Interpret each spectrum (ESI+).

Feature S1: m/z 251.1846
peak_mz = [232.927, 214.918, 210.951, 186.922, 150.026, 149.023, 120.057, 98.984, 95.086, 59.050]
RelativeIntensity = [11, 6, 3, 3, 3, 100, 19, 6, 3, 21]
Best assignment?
Not annotated. RT 299 s.

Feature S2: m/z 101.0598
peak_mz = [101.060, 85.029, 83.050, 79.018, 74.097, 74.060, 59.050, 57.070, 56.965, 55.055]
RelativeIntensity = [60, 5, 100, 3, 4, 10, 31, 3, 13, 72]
ann = ["C5H9O2+ (precursor)", "C4H5O2+ (CH4 lost)", "C5H7O+ (H2O lost)", "", "", "", "C3H7O+ (C2H2O lost)", "", "", "C4H7+ (CH2O2 lost)"]
Identity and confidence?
Likely formula C5H8O2 ([M+H]+, ion C5H9O2+). RT 302 s.
Ranked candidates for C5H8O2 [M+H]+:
  Acetylacetone, CC(=O)CC(C)=O: 35%
  4-Oxopentanal, CC(=O)CCC=O: 10%
  Glutaraldehyde, O=CCCCC=O: 9%
  other: 46%

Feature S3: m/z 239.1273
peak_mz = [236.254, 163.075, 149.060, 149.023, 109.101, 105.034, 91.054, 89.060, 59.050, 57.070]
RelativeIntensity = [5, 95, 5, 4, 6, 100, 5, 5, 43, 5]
ann = ["", "C10H11O2+ (C3H8O2 lost)", "C9H9O2+ (C4H10O2 lost)", "", "C8H13+", "C7H5O+", "C7H7+", "C4H9O2+", "C3H7O+", "C4H9+"]
Annotation?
Likely formula C13H18O4 ([M+H]+, ion C13H19O4+). RT 305 s.
Ranked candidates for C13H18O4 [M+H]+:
  2-[2-(2-methoxyethoxy)ethoxy]-1-phenylethanone, COCCOCCOCC(=O)c1ccccc1: 14%
  1-(2-hydroxypropoxy)propan-2-yl benzoate, CC(O)COCC(C)OC(=O)c1ccccc1: 9%
  other: 77%

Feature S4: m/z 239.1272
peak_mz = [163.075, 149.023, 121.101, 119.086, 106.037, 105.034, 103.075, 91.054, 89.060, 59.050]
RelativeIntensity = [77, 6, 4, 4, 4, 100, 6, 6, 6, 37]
ann = ["C10H11O2+ (C3H8O2 lost)", "", "", "", "", "C7H5O+", "C5H11O2+", "C7H7+", "C4H9O2+", "C3H7O+"]
What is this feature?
Likely formula C13H18O4 ([M+H]+, ion C13H19O4+). RT 283 s.
Ranked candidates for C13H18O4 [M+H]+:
  2-[2-(2-methoxyethoxy)ethoxy]-1-phenylethanone, COCCOCCOCC(=O)c1ccccc1: 14%
  1-(2-hydroxypropoxy)propan-2-yl benzoate, CC(O)COCC(C)OC(=O)c1ccccc1: 9%
  other: 77%

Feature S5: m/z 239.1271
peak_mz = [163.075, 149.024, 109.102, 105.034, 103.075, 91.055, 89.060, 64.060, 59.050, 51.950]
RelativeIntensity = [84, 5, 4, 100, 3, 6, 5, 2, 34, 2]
ann = ["C10H11O2+ (C3H8O2 lost)", "", "", "C7H5O+", "", "C7H7+", "C4H9O2+", "", "C3H7O+", ""]
Annotation?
Likely formula C13H18O4 ([M+H]+, ion C13H19O4+). RT 294 s.
Ranked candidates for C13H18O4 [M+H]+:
  2-[2-(2-methoxyethoxy)ethoxy]-1-phenylethanone, COCCOCCOCC(=O)c1ccccc1: 14%
  1-(2-hydroxypropoxy)propan-2-yl benzoate, CC(O)COCC(C)OC(=O)c1ccccc1: 9%
  other: 77%

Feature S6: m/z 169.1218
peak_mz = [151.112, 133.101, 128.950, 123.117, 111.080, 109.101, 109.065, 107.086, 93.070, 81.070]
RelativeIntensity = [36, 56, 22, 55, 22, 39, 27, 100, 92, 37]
ann = ["C10H15O+ (H2O lost)", "C10H13+ (2 H2O lost)", "", "C9H15+ (CH2O2 lost)", "C7H11O+ (C3H6O lost)", "C8H13+ (C2H4O2 lost)", "C7H9O+ (C3H8O lost)", "C8H11+ (C2H6O2 lost)", "C7H9+ (C3H8O2 lost)", "C6H9+ (C4H8O2 lost)"]
Identity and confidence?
Likely formula C10H16O2 ([M+H]+, ion C10H17O2+). RT 291 s.

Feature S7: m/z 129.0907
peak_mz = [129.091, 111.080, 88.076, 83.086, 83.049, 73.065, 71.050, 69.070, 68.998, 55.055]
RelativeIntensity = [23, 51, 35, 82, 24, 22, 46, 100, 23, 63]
ann = ["C7H13O2+ (precursor)", "C7H11O+ (H2O lost)", "", "C6H11+ (CH2O2 lost)", "C5H7O+ (C2H6O lost)", "C4H9O+ (C3H4O lost)", "C4H7O+ (C3H6O lost)", "C5H9+ (C2H4O2 lost)", "", "C4H7+ (C3H6O2 lost)"]
Identity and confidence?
Likely formula C7H12O2 ([M+H]+, ion C7H13O2+). RT 284 s.

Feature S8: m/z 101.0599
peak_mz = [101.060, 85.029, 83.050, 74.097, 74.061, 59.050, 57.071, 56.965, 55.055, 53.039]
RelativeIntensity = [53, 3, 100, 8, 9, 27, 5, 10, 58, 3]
ann = ["C5H9O2+ (precursor)", "", "C5H7O+ (H2O lost)", "", "", "C3H7O+ (C2H2O lost)", "C4H9+ (CO2 lost)", "", "C4H7+ (CH2O2 lost)", ""]
Which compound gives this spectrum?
Likely formula C5H8O2 ([M+H]+, ion C5H9O2+). RT 292 s.
Ranked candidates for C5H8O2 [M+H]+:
  Acetylacetone, CC(=O)CC(C)=O: 35%
  4-Oxopentanal, CC(=O)CCC=O: 10%
  Glutaraldehyde, O=CCCCC=O: 9%
  other: 46%

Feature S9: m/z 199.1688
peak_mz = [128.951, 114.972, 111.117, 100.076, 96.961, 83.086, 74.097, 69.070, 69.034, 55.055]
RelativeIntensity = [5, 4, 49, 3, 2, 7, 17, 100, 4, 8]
ann = ["", "", "C8H15+ (C4H8O2 lost)", "", "", "C6H11+", "", "C5H9+", "C4H5O+", "C4H7+"]
Annotation?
Ion formula C12H23O2+; adduct and structure open. RT 300 s.

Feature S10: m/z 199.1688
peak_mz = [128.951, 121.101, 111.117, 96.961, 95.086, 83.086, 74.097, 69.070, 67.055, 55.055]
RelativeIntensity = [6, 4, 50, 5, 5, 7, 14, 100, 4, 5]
ann = ["", "C9H13+ (C3H10O2 lost)", "C8H15+ (C4H8O2 lost)", "", "C7H11+", "C6H11+", "", "C5H9+", "C5H7+", "C4H7+"]
What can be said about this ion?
Likely formula C12H22O2 ([M+H]+, ion C12H23O2+). RT 290 s.

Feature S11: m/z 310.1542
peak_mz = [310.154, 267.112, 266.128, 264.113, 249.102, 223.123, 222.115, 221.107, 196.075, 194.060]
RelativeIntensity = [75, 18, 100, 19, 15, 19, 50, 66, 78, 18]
ann = ["C18H20N3O2+ (precursor)", "C16H15N2O2+ (C2H5N lost)", "C16H16N3O+ (C2H4O lost)", "C16H14N3O+ (C2H6O lost)", "C16H13N2O+ (C2H7NO lost)", "C15H15N2+ (C3H5NO2 lost)", "C15H14N2+•", "C15H13N2+ (C3H7NO2 lost)", "C13H10NO+", "C13H8NO+"]
Identity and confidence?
Ion formula C18H20N3O2+; adduct and structure open. RT 296 s.

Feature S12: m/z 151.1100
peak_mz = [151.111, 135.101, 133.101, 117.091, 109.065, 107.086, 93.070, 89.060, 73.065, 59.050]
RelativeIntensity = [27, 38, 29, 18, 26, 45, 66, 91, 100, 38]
ann = ["C10H15O+ (precursor)", "", "C10H13+ (H2O lost)", "", "C7H9O+ (C3H6 lost)", "C8H11+ (C2H4O lost)", "C7H9+ (C3H6O lost)", "", "C4H9O+ (C6H6 lost)", "C3H7O+ (C7H8 lost)"]
Best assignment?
Ion formula C10H15O+; adduct and structure open. RT 302 s.

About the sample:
Organisms in the study include: Bacteria, Fungi
Instrument: Q Exactive Plus
Setting: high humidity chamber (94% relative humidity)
Material: building material coupon swab
Project: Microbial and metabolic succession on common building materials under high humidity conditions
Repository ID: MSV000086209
